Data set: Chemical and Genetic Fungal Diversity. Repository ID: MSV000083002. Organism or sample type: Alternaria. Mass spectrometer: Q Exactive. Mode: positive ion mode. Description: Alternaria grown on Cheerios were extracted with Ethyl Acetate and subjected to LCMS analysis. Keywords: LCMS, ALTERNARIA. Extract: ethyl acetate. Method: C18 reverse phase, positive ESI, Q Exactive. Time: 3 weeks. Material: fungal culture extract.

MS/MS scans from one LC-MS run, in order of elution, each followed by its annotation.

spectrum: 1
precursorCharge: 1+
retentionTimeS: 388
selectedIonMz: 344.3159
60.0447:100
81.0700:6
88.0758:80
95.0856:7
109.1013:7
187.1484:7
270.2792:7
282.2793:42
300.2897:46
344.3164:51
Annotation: Composition C20H42NO3+; not identified further. Estimated probability 0.98.
Candidates for C20H41NO3 [M+H]+, with the chance of each: 4-(hydroxymethyl)-2-methyl-6-tetradecyl-1,3-oxazinan-5-ol, CCCCCCCCCCCCCCC1OC(C)NC(CO)C1O 39% | other 61%

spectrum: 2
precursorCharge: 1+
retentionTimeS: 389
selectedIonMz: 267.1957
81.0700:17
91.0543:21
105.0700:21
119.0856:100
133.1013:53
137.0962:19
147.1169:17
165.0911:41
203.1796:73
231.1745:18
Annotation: Fragments: 203.1796 C15H23+, 165.0911 C10H13O2+, 119.0856 C9H11+. Composition C16H27O3+; not identified further. Estimated probability 0.99.

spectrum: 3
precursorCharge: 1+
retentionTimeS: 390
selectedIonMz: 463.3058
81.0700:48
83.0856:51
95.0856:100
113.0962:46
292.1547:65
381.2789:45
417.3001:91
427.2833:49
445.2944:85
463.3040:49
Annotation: Composition C27H43O6+; not identified further. Estimated probability 0.99.

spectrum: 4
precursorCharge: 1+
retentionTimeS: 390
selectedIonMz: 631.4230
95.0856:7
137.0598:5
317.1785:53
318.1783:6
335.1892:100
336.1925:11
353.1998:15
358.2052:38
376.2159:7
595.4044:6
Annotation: No confident match or formula.

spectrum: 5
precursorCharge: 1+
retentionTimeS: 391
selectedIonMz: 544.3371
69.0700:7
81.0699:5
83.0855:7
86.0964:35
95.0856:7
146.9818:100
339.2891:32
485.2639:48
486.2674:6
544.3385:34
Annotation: Assigned ions: 485.2639 C23H43NaO7P+, 146.9818 C2H5NaO4P+. [M+Na]+ of LPC 18:1, C26H52NO7P. Estimated probability 0.91.

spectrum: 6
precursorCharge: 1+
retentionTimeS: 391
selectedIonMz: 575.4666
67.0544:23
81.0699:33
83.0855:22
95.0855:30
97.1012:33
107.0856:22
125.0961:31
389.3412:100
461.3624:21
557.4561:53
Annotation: Ion formula probably C36H63O5+. Another ion of the same compound would help confirm this. Estimated probability 0.62.

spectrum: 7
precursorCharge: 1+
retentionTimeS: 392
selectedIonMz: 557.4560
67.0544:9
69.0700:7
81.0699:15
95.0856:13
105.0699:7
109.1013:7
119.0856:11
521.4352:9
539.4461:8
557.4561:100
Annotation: Composition C36H61O4+; not identified further. Class: Fatty Acyls. Estimated probability 1.00.

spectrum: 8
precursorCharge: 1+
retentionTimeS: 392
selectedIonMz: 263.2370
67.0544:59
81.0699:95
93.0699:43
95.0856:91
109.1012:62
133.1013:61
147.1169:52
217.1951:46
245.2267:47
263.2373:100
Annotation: Peaks explained: 109.1012 C8H13+, 95.0856 C7H11+, 81.0699 C6H9+, 67.0544 C5H7+. Composition C18H31O+; not identified further. Class: Fatty Acyls. Estimated probability 1.00.

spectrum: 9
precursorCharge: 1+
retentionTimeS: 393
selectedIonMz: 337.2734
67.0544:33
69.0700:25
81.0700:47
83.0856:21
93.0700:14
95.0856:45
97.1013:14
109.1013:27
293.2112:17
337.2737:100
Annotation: Fragment formulas: 95.0856 C7H11+, 81.0700 C6H9+. Composition C21H37O3+; not identified further. Estimated probability 1.00.

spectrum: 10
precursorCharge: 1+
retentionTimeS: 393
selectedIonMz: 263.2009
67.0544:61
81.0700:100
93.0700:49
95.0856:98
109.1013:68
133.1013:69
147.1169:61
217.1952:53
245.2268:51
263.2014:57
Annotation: Composition C17H27O2+; not identified further. Estimated probability 1.00.

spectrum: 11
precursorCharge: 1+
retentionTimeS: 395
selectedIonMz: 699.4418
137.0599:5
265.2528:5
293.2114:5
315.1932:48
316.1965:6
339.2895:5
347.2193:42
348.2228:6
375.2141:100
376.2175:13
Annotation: No confident match or formula.

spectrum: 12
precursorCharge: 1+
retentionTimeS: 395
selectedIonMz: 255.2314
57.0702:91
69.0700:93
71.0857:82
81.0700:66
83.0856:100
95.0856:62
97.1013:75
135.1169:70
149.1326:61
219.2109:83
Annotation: Assigned ions: 219.2109 C16H27+, 97.1013 C7H13+, 83.0856 C6H11+, 71.0857 C5H11+, 69.0700 C5H9+, 57.0702 C4H9+. Composition C16H31O2+; not identified further. Class: Fatty Acyls. Estimated probability 1.00.
